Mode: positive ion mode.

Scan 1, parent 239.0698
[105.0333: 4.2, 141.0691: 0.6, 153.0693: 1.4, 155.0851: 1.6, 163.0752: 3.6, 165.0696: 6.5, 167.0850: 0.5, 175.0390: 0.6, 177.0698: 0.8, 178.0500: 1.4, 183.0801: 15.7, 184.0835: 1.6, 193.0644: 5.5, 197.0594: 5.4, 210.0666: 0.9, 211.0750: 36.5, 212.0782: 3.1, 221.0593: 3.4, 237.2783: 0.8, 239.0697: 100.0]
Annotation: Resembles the [M+H]+ spectrum of 1-Hydroxyanthraquinone (O=C1c2ccccc2C(=O)c2c(O)cccc21, m/z 225.0546); the precursor differs by +CH2. Likely C15H10O3, observed as [M+H]+. Reads as one more CH2 (methylated form or homolog). The formula is firmer than the structure. Observed at 420 s.
Peak formulas, by exact mass: 105.0333 C7H5O+; 141.0691 C11H9+ (C4H2O3 lost); 153.0693 C12H9+ (C3H2O3 lost); 155.0851 C12H11+ (C3O3 lost); 165.0696 C13H9+ (C2H2O3 lost); 167.0850 C13H11+ (C2O3 lost); 183.0801 C13H11O+ (C2O2 lost); 193.0644 C14H9O+ (CH2O2 lost); 197.0594 C13H9O2+ (C2H2O lost); 211.0750 C14H11O2+ (CO lost); 221.0593 C15H9O2+ (H2O lost); 239.0697 C15H11O3+ precursor

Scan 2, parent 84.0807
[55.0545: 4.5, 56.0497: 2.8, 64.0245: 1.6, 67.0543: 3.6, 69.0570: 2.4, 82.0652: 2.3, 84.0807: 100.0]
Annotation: Composition C5H10N+; not identified further. (p = 1.00). Observed at 423 s.
Peak formulas, by exact mass: 55.0545 C4H7+ (CH3N lost); 56.0497 C3H6N+ (C2H4 lost); 67.0543 C5H7+ (NH3 lost); 84.0807 C5H10N+ precursor

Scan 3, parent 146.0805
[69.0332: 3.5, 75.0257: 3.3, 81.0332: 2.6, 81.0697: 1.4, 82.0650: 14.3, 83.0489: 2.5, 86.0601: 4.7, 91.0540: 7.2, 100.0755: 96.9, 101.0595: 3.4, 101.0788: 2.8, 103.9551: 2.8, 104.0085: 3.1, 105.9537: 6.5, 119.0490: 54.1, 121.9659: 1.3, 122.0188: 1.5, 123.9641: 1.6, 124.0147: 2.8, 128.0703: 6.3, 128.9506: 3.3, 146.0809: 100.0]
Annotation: C6H12NO3+; most likely C6H11NO3 as [M+H]+. No structure assigned. (p = 0.94). Observed at 425 s.
Structure candidates for C6H11NO3 [M+H]+, most likely first: CN1CC(O)CC1C(=O)O (6%); O=C(O)C1CCC(O)CN1 (6%); O=C(O)C1CC(O)CCN1 (3%); something else (85%)
Peak formulas, by exact mass: 82.0650 C5H8N+ (CH2O2 + H2O lost); 86.0601 C4H8NO+ (C2H4O2 lost); 100.0755 C5H10NO+ (CH2O2 lost); 128.0703 C6H10NO2+ (H2O lost); 146.0809 C6H12NO3+ precursor

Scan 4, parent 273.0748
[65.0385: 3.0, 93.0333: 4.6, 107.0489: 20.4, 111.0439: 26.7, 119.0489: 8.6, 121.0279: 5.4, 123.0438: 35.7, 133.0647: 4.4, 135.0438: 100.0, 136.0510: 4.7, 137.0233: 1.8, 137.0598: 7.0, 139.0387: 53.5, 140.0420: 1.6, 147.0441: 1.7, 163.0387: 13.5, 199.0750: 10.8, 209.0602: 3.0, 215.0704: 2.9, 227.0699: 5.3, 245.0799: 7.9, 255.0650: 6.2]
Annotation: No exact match. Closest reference: Dihydrodaidzein, O=C1c2ccc(O)cc2OCC1c1ccc(O)cc1 ([M+H]+ 257.0808), shifted by +15.9949 (+O). Likely C15H12O5, observed as [M+H]+. Reads as an extra oxygen (hydroxylated or oxidized form). The scaffold is a hypothesis. Observed at 426 s.
Peak formulas, by exact mass: 93.0333 C6H5O+; 107.0489 C7H7O+; 111.0439 C6H7O2+; 119.0489 C8H7O+; 121.0279 C7H5O2+; 123.0438 C7H7O2+; 135.0438 C8H7O2+; 137.0233 C7H5O3+; 137.0598 C8H9O2+; 139.0387 C7H7O3+; 147.0441 C9H7O2+; 163.0387 C9H7O3+; 199.0750 C13H11O2+ (C2H2O3 lost); 209.0602 C14H9O2+ (CH2O2 + H2O lost); 215.0704 C13H11O3+ (C2H2O2 lost); 227.0699 C14H11O3+ (CH2O2 lost); 245.0799 C14H13O4+ (CO lost); 255.0650 C15H11O4+ (H2O lost)

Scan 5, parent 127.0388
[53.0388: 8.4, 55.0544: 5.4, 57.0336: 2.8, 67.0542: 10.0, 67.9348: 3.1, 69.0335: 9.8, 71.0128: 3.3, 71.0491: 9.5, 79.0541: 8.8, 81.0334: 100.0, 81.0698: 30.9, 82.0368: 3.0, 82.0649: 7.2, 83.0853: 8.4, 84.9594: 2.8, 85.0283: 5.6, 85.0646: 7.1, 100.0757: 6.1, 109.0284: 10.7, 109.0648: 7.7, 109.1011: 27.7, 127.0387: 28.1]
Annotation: Composition C6H7O3+; not identified further. (p = 1.00). Observed at 426 s.
Peak formulas, by exact mass: 53.0388 C4H5+ (C2H2O3 lost); 55.0544 C4H7+ (C2O3 lost); 69.0335 C4H5O+ (C2H2O2 lost); 71.0491 C4H7O+ (C2O2 lost); 81.0334 C5H5O+ (CH2O2 lost); 85.0283 C4H5O2+ (C2H2O lost); 109.0284 C6H5O2+ (H2O lost); 127.0387 C6H7O3+ precursor

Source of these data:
The study covers: Aspergillaceae sp., Meruliaceae sp.
Instrument: Q Exactive Plus
Extract: 50/50 methanol/water
Material: unwetted wood shavings
Data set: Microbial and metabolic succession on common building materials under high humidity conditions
